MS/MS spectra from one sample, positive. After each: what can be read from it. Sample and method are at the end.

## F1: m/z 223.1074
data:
  84.0809: 7  # C5H10N+ (C6H5NO3 lost)
  100.9934: 6
  101.0594: 6  # C5H9O2+ (C6H6N2O lost)
  110.0713: 6
  120.0806: 100  # C8H10N+ (C3H5NO3 lost)
  122.0968: 10  # C8H12N+ (C3H3NO3 lost)
  123.0917: 8  # C7H11N2+ (C4H4O3 lost)
  150.8547: 6
  166.0871: 49  # C9H12NO2+ (C2H3NO lost)
  177.1031: 22
  223.1097: 7  # C11H15N2O3+ precursor
Result: Glycyl-phenylalanine, NCC(=O)NC(Cc1ccccc1)C(=O)O or a close isomer (C11H14N2O3, [M+H]+). Likely class: Carboxylic acids and derivatives. Elutes at 0.8 min.
Ranked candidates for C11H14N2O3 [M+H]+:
- Glycyl-phenylalanine, NCC(=O)NC(Cc1ccccc1)C(=O)O, p=91%
- none of these, p=9%

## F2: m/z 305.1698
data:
  82.0653: 5  # C5H8N+
  84.0447: 6  # C4H6NO+
  84.0806: 5  # C5H10N+
  86.0966: 10  # C5H12N+
  95.8730: 4
  100.0756: 100  # C5H10NO+
  114.9894: 4
  116.0705: 8  # C5H10NO2+ (C8H15NO4 lost)
  132.1017: 11  # C6H14NO2+ (C7H11NO4 lost)
  146.0809: 66  # C6H12NO3+ (C7H13NO3 lost)
  147.0585: 5
  158.1168: 6  # C8H16NO2+ (C5H9NO4 lost)
  160.9622: 5
  259.1656: 25  # C12H23N2O4+ (CH2O2 lost)
Result: Likely formula C13H24N2O6 ([M+H]+, ion C13H25N2O6+). Likely class: Carboxylic acids and derivatives. Elutes at 1.0 min.
Ranked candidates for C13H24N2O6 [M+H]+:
- CCC(C)C(NC(=O)C(NC(C)C(=O)O)C(C)O)C(=O)O (in silico), p=5%
- CCC(C)C(NC(=O)C(C)NC(C(=O)O)C(C)O)C(=O)O (in silico), p=5%
- none of these, p=90%

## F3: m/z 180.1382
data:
  56.9652: 2
  79.9503: 3
  136.1121: 17  # C9H14N+ (C2H4O lost)
  140.0677: 4
  155.9745: 3
  164.1064: 3  # C10H14NO+ (CH4 lost)
  174.9850: 4
  180.1381: 100  # C11H18NO+ precursor
Result: Composition C11H18NO+; not identified further. Elutes at 1.0 min.
Ranked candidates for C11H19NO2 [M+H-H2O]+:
- O=C(O)CC1CCCN2CCCCC12, p=33%
- none of these, p=67%

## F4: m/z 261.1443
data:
  84.0445: 34  # C4H6NO+ (C7H15NO4 lost)
  84.0808: 6
  86.0964: 100  # C5H12N+ (C6H9NO5 lost)
  130.0495: 6  # C5H8NO3+ (C6H13NO2 lost)
  132.1014: 46  # C6H14NO2+ (C5H7NO3 lost)
  195.8719: 6
  198.1126: 22  # C10H16NO3+ (CH5NO2 lost)
  202.1440: 21
  218.7882: 5
  244.1174: 6  # C11H18NO5+ (NH3 lost)
Result: gamma-Glutamylleucine, C11H20N2O5, [M+H]+, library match (level 2). SMILES CC(C)CC(NC(=O)CCC(N)C(=O)O)C(=O)O Isomers are not excluded. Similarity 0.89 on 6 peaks. Elutes at 1.0 min.

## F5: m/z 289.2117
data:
  84.0808: 100  # C5H10N+
  100.1120: 16  # C6H14N+ (C8H15NO4 lost)
  130.0862: 80  # C6H12NO2+ (C8H17NO2 lost)
  160.1329: 10  # C8H18NO2+ (C6H11NO2 lost)
  184.1693: 5  # C11H22NO+ (C3H7NO3 lost)
  229.1907: 56  # C12H25N2O2+ (C2H4O2 lost)
  244.1896: 4
  289.2116: 77  # C14H29N2O4+ precursor
Result: Likely formula C14H28N2O4 ([M+H]+, ion C14H29N2O4+). Likely class: Carboxylic acids and derivatives. Elutes at 1.0 min.

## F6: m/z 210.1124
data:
  69.0703: 7  # C5H9+ (C6H7NO3 lost)
  71.0489: 5  # C4H7O+ (C7H9NO2 lost)
  84.0812: 5  # C5H10N+ (C6H6O3 lost)
  84.9599: 5
  96.0443: 97  # C5H6NO+ (C6H10O2 lost)
  181.1854: 6
  186.9651: 8
  192.1016: 11  # C11H14NO2+ (H2O lost)
  210.1122: 100  # C11H16NO3+ precursor
Result: Likely formula C11H15NO3 ([M+H]+, ion C11H16NO3+). Elutes at 1.2 min.
Ranked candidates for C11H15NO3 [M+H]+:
- 6-(4-oxo-1-pyridinyl)hexanoic acid, O=C(O)CCCCCn1ccc(=O)cc1, p=43%
- 6-pyridin-3-yloxyhexanoic acid, O=C(O)CCCCCOc1cccnc1, p=9%
- none of these, p=48%

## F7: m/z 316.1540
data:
  55.0546: 9  # C4H7+
  70.0653: 6  # C4H8N+
  76.9028: 5
  84.0810: 33  # C5H10N+
  86.0966: 6  # C5H12N+
  101.0593: 13  # C5H9O2+
  115.0459: 6
  185.0830: 8  # C12H11NO+•
  216.1023: 47  # C13H14NO2+ (C5H8O2 lost)
  285.1353: 14  # C17H19NO3+•
  316.1536: 100  # C18H22NO4+ precursor
Result: Composition C18H22NO4+; not identified further. Elutes at 1.3 min.

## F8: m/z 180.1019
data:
  79.0547: 3
  94.0648: 3
  108.0441: 14  # C6H6NO+ (C4H8O lost)
  120.0806: 100  # C8H10N+ (C2H4O2 lost)
  121.0650: 7  # C8H9O+ (C2H5NO lost)
  152.0701: 7  # C8H10NO2+ (C2H4 lost)
  174.9848: 5
  180.1018: 13  # C10H14NO2+ precursor
Result: Likely formula C10H13NO2 ([M+H]+, ion C10H14NO2+). Elutes at 1.3 min.
Ranked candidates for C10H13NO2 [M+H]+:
- N-[4-(2-hydroxyethyl)phenyl]acetamide, CC(=O)Nc1ccc(CCO)cc1, p=6%
- Methyl l-phenylalaninate, COC(=O)C(N)Cc1ccccc1, p=4%
- none of these, p=90%

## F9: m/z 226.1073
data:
  55.0546: 9  # C4H7+ (C7H9NO4 lost)
  83.0490: 6  # C5H7O+ (C6H9NO3 lost)
  84.0812: 4  # C5H10N+ (C6H6O4 lost)
  86.0963: 8  # C5H12N+ (C6H4O4 lost)
  101.0596: 17  # C5H9O2+ (C6H7NO2 lost)
  126.0549: 67  # C6H8NO2+ (C5H8O2 lost)
  180.1009: 5  # C10H14NO2+ (CH2O2 lost)
  196.2447: 3
  210.0764: 9  # C10H12NO4+ (CH4 lost)
  226.1075: 100  # C11H16NO4+ precursor
Result: Likely formula C11H15NO4 ([M+H]+, ion C11H16NO4+). Elutes at 1.4 min.
Ranked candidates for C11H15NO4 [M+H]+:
- 5-(3-hydroxy-2-methyl-4-oxo-1-pyridinyl)pentanoic acid, Cc1c(O)c(=O)ccn1CCCCC(=O)O, p=17%
- Cc1cc(O)cc(=O)n1CCCCC(=O)O (in silico), p=6%
- none of these, p=77%

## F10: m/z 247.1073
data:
  56.0501: 6  # C3H6N+ (C10H9NO3 lost)
  56.9525: 6
  132.0807: 8  # C9H10N+ (C4H5NO3 lost)
  135.1076: 7
  144.0809: 12  # C10H10N+ (C3H5NO3 lost)
  156.0807: 100  # C11H10N+ (C2H5NO3 lost)
  168.0807: 12  # C12H10N+ (CH5NO3 lost)
  170.0599: 12  # C11H8NO+ (C2H7NO2 lost)
  174.0916: 10  # C11H12NO+ (C2H3NO2 lost)
  184.0757: 16  # C12H10NO+ (CH5NO2 lost)
  188.0701: 16  # C11H10NO2+ (C2H5NO lost)
  229.0976: 12  # C13H13N2O2+ (H2O lost)
  230.0815: 30  # C13H12NO3+ (NH3 lost)
Result: Likely formula C13H14N2O3 ([M+H]+, ion C13H15N2O3+). Elutes at 1.4 min.
Ranked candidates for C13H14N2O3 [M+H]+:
- O=C(O)C1Cc2c([nH]c3ccccc23)C(CO)N1, p=36%
- N-Acetyltryptophan, CC(=O)NC(Cc1c[nH]c2ccccc12)C(=O)O, p=4%
- none of these, p=60%

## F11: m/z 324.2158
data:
  60.0561: 5
  84.0808: 3  # C5H10N+
  101.0594: 6  # C5H9O2+
  123.1164: 5  # C9H15+
  126.0198: 3
  148.1116: 4  # C10H14N+ (C8H16O4 lost)
  149.0962: 5  # C10H13O+ (C8H17NO3 lost)
  188.1436: 4  # C13H18N+ (C5H12O4 lost)
  200.2577: 3
  207.1130: 4
  248.1641: 6  # C15H22NO2+ (C3H8O2 lost)
  306.2057: 38  # C18H28NO3+ (H2O lost)
  324.2168: 100  # C18H30NO4+ precursor
Result: Composition C18H30NO4+; not identified further. Elutes at 1.7 min.

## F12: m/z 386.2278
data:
  84.9866: 2
  95.0602: 4  # C5H7N2+
  99.9316: 2
  110.0711: 32  # C5H8N3+
  112.0866: 4  # C5H10N3+
  156.0766: 17  # C6H10N3O2+
  308.9321: 3
  340.2237: 24  # C17H30N3O4+ (CH2O2 lost)
  386.2284: 100  # C18H32N3O6+ precursor
Result: Best ion formula, uncertain: C18H32N3O6+. Elutes at 1.7 min.

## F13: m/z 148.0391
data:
  65.0389: 11  # C5H5+ (C3HNO2 lost)
  84.0806: 3
  89.9399: 9
  92.0494: 100  # C6H6N+ (C2O2 lost)
  93.0525: 4
  97.0075: 5
  107.9500: 9
  110.0600: 22
  120.0441: 4  # C7H6NO+ (CO lost)
  121.0279: 4  # C7H5O2+ (HCN lost)
  125.9610: 14
  130.0286: 30
  130.9664: 14
  138.0547: 18
  148.0391: 91  # C8H6NO2+ precursor
Result: Composition C8H6NO2+; not identified further. Elutes at 1.7 min.
Ranked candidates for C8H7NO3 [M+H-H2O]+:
- Formylanthranilic acid, O=CNc1ccccc1C(=O)O, p=24%
- Isatinic acid, Nc1ccccc1C(=O)C(=O)O, p=3%
- none of these, p=73%

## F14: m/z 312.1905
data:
  51.0687: 4
  110.0710: 40  # C5H8N3+
  128.0734: 5
  221.1642: 11  # C13H21N2O+ (C2H5NO3 lost)
  224.1759: 21  # C12H22N3O+ (C3H4O3 lost)
  266.1861: 12  # C14H24N3O2+ (CH2O2 lost)
  293.7827: 5
  294.1808: 8  # C15H24N3O3+ (H2O lost)
  312.1899: 100  # C15H26N3O4+ precursor
Result: Likely formula C15H25N3O4 ([M+H]+, ion C15H26N3O4+). Likely class: Carboxylic acids and derivatives. Elutes at 1.7 min.
Ranked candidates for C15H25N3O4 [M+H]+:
- CCCCCC1OC(O)CC1n1cnc(CC(N)C(=O)O)c1, p=21%
- 3-hydroxynonanoyl histidine, CCCCCCC(O)CC(=O)NC(Cc1cnc[nH]1)C(=O)O (in silico), p=4%
- none of these, p=75%

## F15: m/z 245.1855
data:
  69.0703: 4  # C5H9+ (C7H16N2O3 lost)
  86.0965: 100  # C5H12N+ (C7H13NO3 lost)
  202.0166: 3
  206.0123: 9
  210.0438: 7
  220.0275: 26
  224.0230: 4
  236.0233: 17
  238.0386: 39
Result: Likely formula C12H24N2O3 ([M+H]+, ion C12H25N2O3+). Likely class: Carboxylic acids and derivatives. Elutes at 1.7 min.
Ranked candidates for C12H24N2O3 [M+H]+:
- Isoleucylisoleucine, CCC(C)C(N)C(=O)NC(C(=O)O)C(C)CC, p=8%
- H-Leu-Ile-OH, CCC(C)C(NC(=O)C(N)CC(C)C)C(=O)O, p=5%
- Leucylleucine, CC(C)CC(N)C(=O)NC(CC(C)C)C(=O)O, p=5%
- H-Ile-Leu-OH, CCC(C)C(N)C(=O)NC(CC(C)C)C(=O)O, p=4%
- none of these, p=78%

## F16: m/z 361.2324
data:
  84.0808: 83  # C5H10N+
  86.0966: 5  # C5H12N+
  130.0863: 68  # C6H12NO2+
  172.1334: 13  # C9H18NO2+ (C8H15NO4 lost)
  223.8490: 4
  232.1552: 7  # C11H22NO4+ (C6H11NO2 lost)
  238.1787: 4
  240.1943: 4
  256.1914: 4  # C14H26NO3+ (C3H7NO3 lost)
  258.8357: 4
  301.2117: 67  # C15H29N2O4+ (C2H4O2 lost)
  361.2328: 100  # C17H33N2O6+ precursor
Result: Likely formula C17H32N2O6 ([M+H]+, ion C17H33N2O6+). Likely class: Carboxylic acids and derivatives. Elutes at 1.7 min.

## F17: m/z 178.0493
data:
  53.9664: 2
  58.0656: 6
  67.8911: 2
  73.9668: 3
  88.0217: 3
  89.0593: 3
  91.0545: 4  # C7H7+ (C2HNO3 lost)
  104.0497: 13  # C7H6N+ (C2H2O3 lost)
  119.0491: 27  # C8H7O+ (CHNO2 lost)
  122.0602: 3  # C7H8NO+ (C2O2 lost)
  132.0445: 35  # C8H6NO+ (CH2O2 lost)
  136.0394: 11  # C7H6NO2+ (C2H2O lost)
  150.0557: 4  # C8H8NO2+ (CO lost)
  160.0392: 66  # C9H6NO2+ (H2O lost)
  178.0498: 100  # C9H8NO3+ precursor
Result: Composition C9H8NO3+; not identified further. Elutes at 1.7 min.

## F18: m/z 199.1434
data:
  55.0547: 4
  72.0810: 100  # C4H10N+ (C6H9NO2 lost)
  74.0966: 37  # C4H12N+ (C6H7NO2 lost)
  100.0755: 12  # C5H10NO+ (C5H9NO lost)
  171.1482: 4
  176.9807: 9
  182.1173: 3
Result: Composition C10H19N2O2+; not identified further. Elutes at 1.8 min.

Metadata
Organism: Mus musculus
Mass spectrometer: Q Exactive
This injection: extract: methanol-water (1:1); strain: C57BL/6N; method: C18 reverse phase, positive mode, Q Exactive; time: post stress; latitude and longitude as deposited: 42.06 N, 87.67 W; treatment: MV; material: stool; sleep: sleep deprivation
Study: ONR Primary - Stool
